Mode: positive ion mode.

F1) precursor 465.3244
81.0701 (7, C6H9+), 95.0856 (7, C7H11+), 107.0856 (7, C8H11+), 109.0649 (28, C7H9O+), 109.1015 (5, C8H13+), 110.0717 (5), 126.0220 (8), 133.1014 (6), 147.1170 (8, C11H15+), 159.1167 (6, C12H15+), 161.1324 (7, C12H17+), 201.1640 (6, C15H21+), 253.1949 (27, C19H25+), 254.1975 (5), 271.2052 (22, C19H27O+), 272.2084 (5), 289.2157 (100, C19H29O2+), 290.2192 (20), 413.3055 (9), 429.3015 (6, C27H41O4+ (2 H2O lost)), 447.3095 (18, C27H43O5+ (H2O lost)), 448.3113 (6)
Ion C27H45O6+, likely [M+H]+ of C27H44O6; structure open. Elutes at 4.0 min.

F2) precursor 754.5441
72.0811 (45, C4H10N+), 86.0965 (65, C5H12N+), 146.1177 (10, C7H16NO2+), 157.1337 (48, C8H17N2O+), 185.1285 (100, C9H17N2O2+), 185.1646 (35, C10H21N2O+), 186.1321 (11), 199.1805 (10, C11H23N2O+), 213.1601 (36, C11H21N2O2+), 227.1757 (17, C12H23N2O2+), 239.1757 (17, C13H23N2O2+), 284.1964 (92, C14H26N3O3+), 285.1989 (10), 298.2123 (13, C15H28N3O3+), 326.2439 (18, C17H32N3O3+), 369.2869 (14, C19H37N4O3+), 383.2650 (7), 397.2810 (54), 398.2835 (12), 496.3490 (13), 510.3651 (26), 511.3689 (7)
Ion C38H72N7O8+, likely [M+H]+ of C38H71N7O8; structure open. Elutes at 4.0 min.

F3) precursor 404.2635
67.0546 (34, C5H7+), 81.0702 (50, C6H9+), 93.0702 (36, C7H9+), 95.0855 (52, C7H11+), 97.1011 (25, C7H13+), 107.0857 (41, C8H11+), 109.1013 (48, C8H13+), 121.1011 (36), 126.0221 (45), 131.0854 (27, C10H11+), 133.1010 (45), 145.1011 (26, C11H13+), 147.1169 (36, C11H15+), 151.1116 (37, C10H15O+), 229.1435 (25, C12H21O4+), 287.1993 (35, C19H27O2+), 305.2103 (37, C19H29O3+ (CH9NO4 lost)), 315.1938 (29, C20H27O3+ (H11NO4 lost)), 333.2052 (100, C20H29O4+ (H9NO3 lost)), 334.2099 (28), 351.2165 (84, C20H31O5+ (2 H2O + NH3 lost)), 369.2404 (33)
Ion C20H38NO7+, likely [M+NH4]+ of C20H34O7; structure open. Elutes at 4.1 min.

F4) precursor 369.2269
67.0547 (24, C5H7+), 69.0703 (47, C5H9+), 71.0857 (29), 81.0700 (59, C6H9+), 93.0698 (53, C7H9+), 95.0856 (85, C7H11+), 99.0804 (38, C6H11O+), 107.0857 (77, C8H11+), 109.1011 (76, C8H13+), 119.0857 (22, C9H11+), 121.1009 (61), 125.0961 (23, C8H13O+), 133.1009 (24), 145.1012 (24, C11H13+), 147.1171 (41, C11H15+), 287.1999 (35, C19H27O2+ (CH6O4 lost)), 305.2098 (47, C19H29O3+ (CH2O2 + H2O lost)), 315.1956 (42, C20H27O3+ (3 H2O lost)), 333.2053 (100, C20H29O4+ (2 H2O lost)), 351.2181 (41, C20H31O5+ (H2O lost)), 352.2484 (42), 369.2248 (53, C20H33O6+ precursor)
Level 3: related to the [M+H]+ ion of Isomuronic acid, CC(=O)CCCCCCCCCCCCCC1OC(=O)C(C)=C1C(=O)O, with +O -CH2 (+1.9793 Da). 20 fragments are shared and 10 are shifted. That gives C20H32O6 ([M+H]+). The scaffold is a hypothesis. Elutes at 4.1 min.

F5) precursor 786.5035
85.0287 (58, C4H5O2+), 86.0965 (26), 95.0857 (33, C7H11+), 97.0285 (49, C5H5O2+), 109.1016 (24, C8H13+), 115.0391 (23, C5H7O3+), 127.0389 (23, C6H7O3+), 133.0493 (24, C5H9O4+), 145.0500 (32, C6H9O4+), 149.1330 (19, C11H17+), 159.1175 (21, C12H15+), 175.1483 (23, C13H19+), 177.1641 (25, C13H21+), 189.1640 (31, C14H21+), 201.1641 (28, C15H21+), 203.1803 (21, C15H23+), 207.1745 (41, C14H23O+), 215.1802 (24, C16H23+), 421.3461 (43, C30H45O+), 439.3575 (100, C30H47O2+), 440.3605 (31), 457.3683 (64, C30H49O3+)
The ion is C41H72NO13+. Class: Prenol lipids. Elutes at 4.1 min.

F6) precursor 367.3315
67.0546 (13, C5H7+), 69.0703 (12, C5H9+), 70.0656 (15, C4H8N+), 71.0861 (12, C5H11+), 72.0812 (100, C4H10N+), 79.0546 (10, C6H7+), 81.0701 (19, C6H9+), 93.0700 (13, C7H9+), 95.0857 (23, C7H11+), 107.0855 (12, C8H11+), 109.1014 (12, C8H13+), 121.1012 (12), 198.1491 (14, C11H20NO2+), 303.1588 (10), 305.2090 (12), 322.2735 (19, C20H36NO2+ (C2H7N lost)), 332.2945 (58, C22H38NO+ (H2O + NH3 lost)), 333.2983 (19), 349.3217 (92, C22H41N2O+ (H2O lost)), 350.2343 (19), 350.3271 (29), 367.3336 (19, C22H43N2O2+ precursor)
The ion is C22H43N2O2+. Elutes at 4.2 min.

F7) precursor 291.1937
55.0549 (8, C4H7+), 81.0702 (11, C6H9+), 93.0700 (12, C7H9+), 95.0856 (28, C7H11+), 105.0700 (10, C8H9+), 107.0857 (29, C8H11+), 109.1012 (10, C8H13+), 119.0857 (20, C9H11+), 121.1013 (23), 133.1014 (16), 135.1168 (9, C10H15+), 147.1168 (10, C11H15+), 149.1325 (8, C11H17+), 161.1328 (20, C12H17+), 171.1173 (16, C13H15+), 227.1800 (73, C17H23+ (CH2O2 + H2O lost)), 228.1836 (15), 245.1906 (29, C17H25O+ (CH2O2 lost)), 255.1752 (10, C18H23O+ (2 H2O lost)), 273.1850 (96, C18H25O2+ (H2O lost)), 274.1883 (22), 291.1952 (100, C18H27O3+ precursor)
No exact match. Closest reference: 12,15-dihydroxy-7-methyl-8-oxabicyclo[11.3.0]hexadeca-2,10-dien-9-one, CC1CCCC=CC2CC(O)CC2C(O)C=CC(=O)O1 ([M+H-H2O]+ 263.1642), shifted by +28.0313 (+C2H4). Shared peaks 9, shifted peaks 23. That gives C18H27O3+. The formula is firmer than the structure. Elutes at 4.3 min.

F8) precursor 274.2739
57.0705 (3, C4H9+), 69.0703 (2, C5H9+), 81.0700 (4, C6H9+), 88.0760 (7, C4H10NO+), 95.0856 (3, C7H11+), 97.0649 (1, C6H9O+), 102.0913 (2, C5H12NO+), 105.0702 (6), 106.0863 (7, C4H12NO2+), 107.0855 (2, C8H11+), 109.1013 (2, C8H13+), 117.0701 (2), 119.0855 (5), 121.1015 (2), 133.1014 (5), 145.1009 (3), 147.1170 (5), 159.1171 (4), 161.1327 (2), 211.1483 (3), 256.2631 (6, C16H34NO+ (H2O lost)), 274.2740 (100, C16H36NO2+ precursor)
Ion formula probably C16H36NO2+. Elutes at 4.4 min.
Ranked candidates: Palmitic acid, CCCCCCCCCCCCCCCC(=O)O as [M+NH4]+: 0.30 | Lauryldiethanolamine, CCCCCCCCCCCCN(CCO)CCO as [M+H]+: 0.06 | none of these: 0.64

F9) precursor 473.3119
81.0701 (45, C6H9+), 93.0700 (33, C7H9+), 95.0856 (100, C7H11+), 107.0856 (52, C8H11+), 109.1013 (54, C8H13+), 119.0857 (76, C9H11+), 121.1013 (53), 133.1013 (61), 135.1169 (42, C10H15+), 145.1013 (46, C11H13+), 147.1170 (45, C11H15+), 149.1327 (37, C11H17+), 159.1171 (73, C12H15+), 161.1327 (78, C12H17+), 163.1484 (33, C12H19+), 173.1326 (74, C13H17+), 175.1484 (49, C13H19+), 185.1327 (36, C14H17+), 187.1483 (57, C14H19+), 189.1640 (45, C14H21+), 199.1482 (43, C15H19+), 201.1639 (36, C15H21+)
Formula C31H40N2O2 ([M+H]+), rings plus double bonds: 13. No structure assigned. Elutes at 4.4 min.

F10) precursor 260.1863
57.0706 (6, C4H9+), 81.0702 (13, C6H9+), 91.0546 (3), 93.0700 (4), 95.0855 (6, C7H11+), 107.0857 (4), 119.0857 (6, C9H11+), 123.1168 (5, C9H15+), 133.1014 (4), 147.1168 (38, C11H15+), 157.1012 (5, C12H13+), 159.1165 (4), 165.1279 (20, C11H17O+ (C2H9NO3 lost)), 175.1121 (9, C12H15O+ (CH11NO3 lost)), 193.1226 (4, C12H17O2+ (CH9NO2 lost)), 211.1335 (4, C12H19O3+ (CH7NO lost)), 229.1437 (100, C12H21O4+ (CH5N lost)), 230.1469 (15), 243.1594 (9, C13H23O4+ (NH3 lost))
Ion C13H26NO4+, likely [M+NH4]+ of C13H22O4; structure open. Elutes at 4.4 min.

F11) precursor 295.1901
67.0547 (15, C5H7+), 69.0703 (16, C5H9+), 71.0859 (9, C5H11+), 79.0546 (8, C6H7+), 81.0702 (21, C6H9+), 83.0857 (11, C6H11+), 93.0700 (9, C7H9+), 95.0857 (15, C7H11+), 99.0804 (8, C6H11O+), 107.0858 (13, C8H11+), 109.1014 (12, C8H13+), 121.1014 (15), 123.0442 (100, C7H7O2+), 125.0964 (10, C8H13O+), 133.1016 (8), 135.1170 (11, C10H15+), 149.1327 (8, C11H17+), 151.1121 (9, C10H15O+), 163.0753 (13, C10H11O2+), 277.1797 (52, C17H25O3+ (H2O lost)), 277.2156 (27), 278.1826 (13)
Ion C17H27O4+, likely [M+H]+ of C17H26O4; structure open. Elutes at 4.4 min.
Ranked candidates for C17H26O4 [M+H]+: O=C(O)CCCCCCCCCCc1cc(O)cc(O)c1 (in silico): 0.17 | 11-(3,4-dihydroxyphenyl)undecanoic acid, O=C(O)CCCCCCCCCCc1ccc(O)c(O)c1: 0.08 | none of these: 0.75

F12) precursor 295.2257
67.0547 (60, C5H7+), 69.0703 (59, C5H9+), 71.0860 (59, C5H11+), 79.0544 (38, C6H7+), 81.0702 (74, C6H9+), 83.0859 (29, C6H11+), 93.0698 (48, C7H9+), 95.0856 (55, C7H11+), 97.1012 (27, C7H13+), 99.0805 (62, C6H11O+), 105.0700 (33, C8H9+), 107.0859 (45, C8H11+), 109.1013 (36, C8H13+), 121.1014 (53), 123.1166 (27, C9H15+), 125.0961 (31, C8H13O+), 135.1167 (43, C10H15+), 147.1168 (37, C11H15+), 149.1326 (30, C11H17+), 151.1115 (49, C10H15O+), 161.1326 (33, C12H17+), 277.2159 (100, C18H29O2+ (H2O lost))
Lipid FA 18:3;O (C18H30O3, [M+H]+), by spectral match. (fatty acid). Elutes at 4.5 min.

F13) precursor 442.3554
55.0548 (3), 60.0813 (17, C3H10N+), 69.0703 (7, C5H9+), 81.0701 (4, C6H9+), 83.0858 (6, C6H11+), 85.0286 (100, C4H5O2+), 86.0319 (4), 95.0856 (5, C7H11+), 97.1012 (5, C7H13+), 109.1012 (3), 121.1012 (3), 144.1020 (10, C7H14NO2+), 442.3554 (52, C25H48NO5+ precursor)
Lipid CAR 18:1;O (C25H47NO5, [M+H]+); chains and positions are not fixed. Elutes at 4.6 min.

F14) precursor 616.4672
57.0341 (7, C3H5O+), 59.0497 (100, C3H7O+), 81.0702 (7, C6H9+), 95.0857 (8, C7H11+), 109.1014 (6, C8H13+), 117.0911 (36, C6H13O2+), 121.1014 (6), 140.0688 (5), 147.0443 (5, C9H7O2+), 147.1170 (5, C11H15+), 149.0965 (8, C10H13O+), 162.0552 (20, C9H8NO2+), 163.0587 (5), 175.1332 (12, C9H19O3+), 190.0499 (9, C10H8NO3+), 208.0607 (24, C10H10NO4+)
The ion is C30H66NO11+. Class: Organooxygen compounds. Elutes at 4.6 min.

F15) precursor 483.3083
81.0702 (38, C6H9+), 95.0855 (59, C7H11+), 107.0855 (31, C8H11+), 109.1013 (32, C8H13+), 119.0856 (44, C9H11+), 121.1012 (39), 133.1011 (34), 145.1014 (35, C11H13+), 147.1170 (34, C11H15+), 159.1170 (100, C12H15+), 161.1326 (52, C12H17+), 171.1168 (29, C13H15+), 173.1324 (37, C13H17+), 175.1481 (38, C13H19+), 185.1325 (44, C14H17+), 187.1481 (34, C14H19+), 189.1272 (27, C13H17O+), 203.1434 (39, C14H19O+), 217.1587 (26, C15H21O+), 231.1383 (31, C15H19O2+), 437.3056 (27, C29H41O3+ (CH2O2 lost)), 465.3012 (35, C30H41O4+ (H2O lost))
The ion is C30H43O5+. Elutes at 4.7 min.

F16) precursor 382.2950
60.0812 (26, C3H10N+), 69.0702 (66, C5H9+), 81.0701 (9, C6H9+), 83.0857 (9, C6H11+), 85.0286 (100, C4H5O2+), 86.0318 (4), 95.0855 (7, C7H11+), 97.1013 (6, C7H13+), 102.0914 (10, C5H12NO+), 107.0857 (4), 109.1012 (24, C8H13+), 111.1170 (4), 123.1168 (21, C9H15+), 139.1117 (5, C9H15O+), 144.1019 (6, C7H14NO2+), 147.1169 (4, C11H15+), 153.1274 (6, C10H17O+), 171.0648 (4), 203.1796 (6, C15H23+), 241.1437 (4, C13H21O4+), 255.1592 (5, C14H23O4+), 382.2944 (97, C22H40NO4+ precursor)
[M+H]+ of CAR 15:2, C22H39NO4 (rule-based lipid annotation). Elutes at 4.7 min.

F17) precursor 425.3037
81.0701 (56, C6H9+), 93.0699 (25, C7H9+), 95.0857 (62, C7H11+), 105.0698 (26, C8H9+), 107.0856 (46, C8H11+), 109.1012 (40, C8H13+), 119.0856 (45, C9H11+), 121.1012 (43), 123.1170 (20, C9H15+), 133.1013 (38), 135.1168 (41, C10H15+), 145.1013 (22, C11H13+), 147.1165 (34, C11H15+), 149.1326 (44, C11H17+), 159.1172 (41, C12H15+), 161.1326 (67, C12H17+), 163.1482 (73, C12H19+), 173.1324 (30, C13H17+), 175.1483 (100, C13H19+), 177.1633 (29, C13H21+), 185.1319 (25, C14H17+), 189.1642 (62, C14H21+)
Level 3: related to the [M+H]+ ion of 3-Hydroxy-11-ursen-28,13-olide, CC1CCC23CCC4(C)C5(C)CCC6C(C)(C)C(O)CCC6(C)C5C=CC4(OC2=O)C3C1C, with -C2H6 (-30.0470 Da). 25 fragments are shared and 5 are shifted. Formula C28H40O3, [M+H]+. The scaffold is a hypothesis. Elutes at 4.7 min.

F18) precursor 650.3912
81.0701 (8, C6H9+), 85.0284 (7, C4H5O2+), 95.0856 (10, C7H11+), 107.0856 (6, C8H11+), 109.1012 (6, C8H13+), 119.0856 (9, C9H11+), 121.1013 (6), 145.1012 (3), 149.0961 (16, C10H13O+), 161.1327 (5, C12H17+), 173.1328 (4, C13H17+), 175.1491 (5, C13H19+), 203.1434 (8, C14H19O+), 205.1593 (7, C14H21O+), 217.1590 (5, C15H21O+), 297.1837 (8, C20H25O2+), 407.2939 (12, C28H39O2+), 425.3055 (100, C28H41O3+), 426.3091 (27), 453.2997 (17, C29H41O4+), 454.3048 (7), 471.3098 (7, C29H43O5+)
Ion C35H56NO10+, likely [M+NH4]+ of C35H52O10; structure open. Elutes at 4.7 min.

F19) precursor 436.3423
81.0703 (65, C6H9+), 93.0700 (66, C7H9+), 95.0855 (82, C7H11+), 107.0855 (58, C8H11+), 109.1013 (61, C8H13+), 119.0857 (59, C9H11+), 121.1016 (64), 133.1013 (62), 135.1171 (39, C10H15+), 145.1014 (67, C11H13+), 147.1172 (46, C11H15+), 149.1326 (48, C11H17+), 159.1171 (67, C12H15+), 165.0912 (92), 173.1328 (43, C13H17+), 187.1484 (65, C14H19+), 199.1479 (38, C15H19+), 201.1646 (44, C15H21+), 309.2567 (85, C23H33+), 355.2628 (100, C24H35O2+ (C2H11NO2 lost)), 373.2743 (100, C24H37O3+ (C2H9NO lost)), 436.3442 (56, C26H46NO4+ precursor)
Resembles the [M+NH4]+ spectrum of 12-Ketolithocholic acid (CC(CCC(=O)O)C1CCC2C3CCC4CC(O)CCC4(C)C3CC(=O)C12C, m/z 408.3108); the precursor differs by +C2H4. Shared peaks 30, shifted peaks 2. So [M+NH4]+ of C26H42O4. The formula is firmer than the structure. Elutes at 4.7 min.

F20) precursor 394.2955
60.0813 (20, C3H10N+), 67.0546 (10, C5H7+), 69.0703 (9, C5H9+), 79.0546 (7, C6H7+), 81.0701 (15, C6H9+), 85.0286 (100, C4H5O2+), 86.0319 (5), 93.0700 (16, C7H9+), 95.0856 (16, C7H11+), 96.0444 (24, C5H6NO+), 107.0855 (10, C8H11+), 109.1013 (11, C8H13+), 119.0860 (5, C9H11+), 121.1012 (12), 123.1168 (5, C9H15+), 133.1010 (4), 135.1170 (6, C10H15+), 144.1020 (5, C7H14NO2+), 149.1325 (4, C11H17+), 157.0498 (4, C7H9O4+), 191.1790 (4, C14H23+), 394.2958 (79, C23H40NO4+ precursor)
The ion is C23H40NO4+. Class: Fatty Acyls. Elutes at 4.9 min.

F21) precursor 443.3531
81.0700 (44, C6H9+), 93.0699 (29, C7H9+), 95.0856 (100, C7H11+), 97.0649 (30, C6H9O+), 107.0855 (53, C8H11+), 109.1012 (60, C8H13+), 119.0856 (47, C9H11+), 121.1012 (74), 133.1012 (63), 135.1168 (45, C10H15+), 147.1168 (45, C11H15+), 149.1326 (56, C11H17+), 159.1169 (32, C12H15+), 161.1326 (34, C12H17+), 173.1325 (35, C13H17+), 175.1481 (45, C13H19+), 177.1638 (96, C13H21+), 187.1480 (32, C14H19+), 189.1638 (61, C14H21+), 203.1794 (40, C15H23+), 425.3425 (61, C29H45O2+ (H2O lost)), 443.3546 (41, C29H47O3+ precursor)
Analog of Soyaspongenol C (CC1(C)C=CC2(C)CCC3(C)C(=CCC4C5(C)CCC(O)C(C)(CO)C5CCC43C)C2C1); mass difference +1.9793, +O -CH2. (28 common, 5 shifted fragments) Likely C29H46O3, observed as [M+H]+. The link is tentative. Elutes at 4.9 min.

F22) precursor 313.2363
55.0548 (26, C4H7+), 57.0705 (28, C4H9+), 67.0546 (62, C5H7+), 69.0703 (30, C5H9+), 71.0858 (38, C5H11+), 81.0701 (100, C6H9+), 83.0857 (59, C6H11+), 93.0700 (44, C7H9+), 95.0856 (86, C7H11+), 97.1014 (36, C7H13+), 99.0805 (24, C6H11O+), 107.0857 (40, C8H11+), 109.1012 (65, C8H13+), 121.1014 (57), 123.1170 (36, C9H15+), 133.1011 (31), 135.1169 (54, C10H15+), 149.1325 (29, C11H17+), 268.0975 (24), 277.2164 (61, C18H29O2+ (2 H2O lost)), 294.2144 (25), 295.2266 (53, C18H31O3+ (H2O lost))
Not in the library, but it fragments like FA 18:2;O offset by +15.9949 = +O. (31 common, 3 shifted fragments) That gives C18H32O4 ([M+H]+). Likely change: an extra oxygen (hydroxylated or oxidized form). Treat the relationship as a lead only. Elutes at 4.9 min.

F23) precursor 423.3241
81.0701 (51, C6H9+), 85.0286 (53, C4H5O2+), 95.0856 (100, C7H11+), 107.0856 (47, C8H11+), 109.1012 (59, C8H13+), 119.0856 (49, C9H11+), 121.1012 (63), 131.0856 (42, C10H11+), 135.1168 (38, C10H15+), 145.1013 (96, C11H13+), 147.1168 (39, C11H15+), 149.1326 (38, C11H17+), 159.1170 (46, C12H15+), 161.1325 (38, C12H17+), 173.1326 (67, C13H17+), 175.1482 (49, C13H19+), 177.1639 (94, C13H21+), 187.1482 (68, C14H19+), 189.1639 (52, C14H21+), 201.1638 (60, C15H21+), 203.1795 (45, C15H23+), 423.3227 (76, C29H43O2+ precursor)
The ion is C29H43O2+. Elutes at 5.0 min.

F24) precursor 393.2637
57.0704 (6, C4H9+), 67.0547 (9, C5H7+), 69.0703 (7, C5H9+), 71.0859 (7, C5H11+), 81.0700 (12, C6H9+), 83.0858 (7, C6H11+), 85.0286 (18, C4H5O2+), 93.0700 (7, C7H9+), 95.0857 (12, C7H11+), 107.0856 (8, C8H11+), 109.1013 (9, C8H13+), 115.0366 (28, C3H8NaO3+), 116.0709 (6), 119.0854 (6, C9H11+), 121.1010 (9), 131.1179 (6), 135.1166 (7, C10H15+), 149.0235 (18), 150.0271 (10), 301.2135 (9, C18H30NaO2+ (C3H8O3 lost)), 335.2210 (7), 393.2615 (100, C21H38NaO5+ precursor)
Ion C21H38NaO5+, likely [M+Na]+ of C21H38O5; structure open. Elutes at 5.1 min.

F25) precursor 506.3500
67.0546 (34, C5H7+), 69.0703 (41, C5H9+), 71.0858 (26, C5H11+), 81.0702 (71, C6H9+), 86.0966 (21), 93.0699 (39, C7H9+), 95.0856 (67, C7H11+), 97.1013 (32, C7H13+), 99.0804 (22, C6H11O+), 104.1070 (100), 105.0698 (21, C8H9+), 107.0856 (46, C8H11+), 109.1014 (38, C8H13+), 119.0857 (22, C9H11+), 121.1013 (50), 125.0960 (26, C8H13O+), 133.1012 (32), 135.1168 (22, C10H15+), 143.1068 (55, C8H15O2+), 147.1168 (21, C11H15+), 159.1171 (24, C12H15+), 165.0913 (38, C10H13O2+)
The ion is C29H48NO6+. Elutes at 5.1 min.

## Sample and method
Sample origin: Mus musculus
Instrument: Q Exactive
Preparation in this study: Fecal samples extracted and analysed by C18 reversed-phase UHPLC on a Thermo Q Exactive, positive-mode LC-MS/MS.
Latitude and longitude as deposited: 42.06 N, 87.67 W
Strain: C57BL/6N
Material: feces
Treatment: sleep disruption
Medium: regular chow diet
Method: C18 RP UHPLC, Q Exactive, positive mode
Time: day 4 of sleep disruption
Data set: ONR MouseStudy
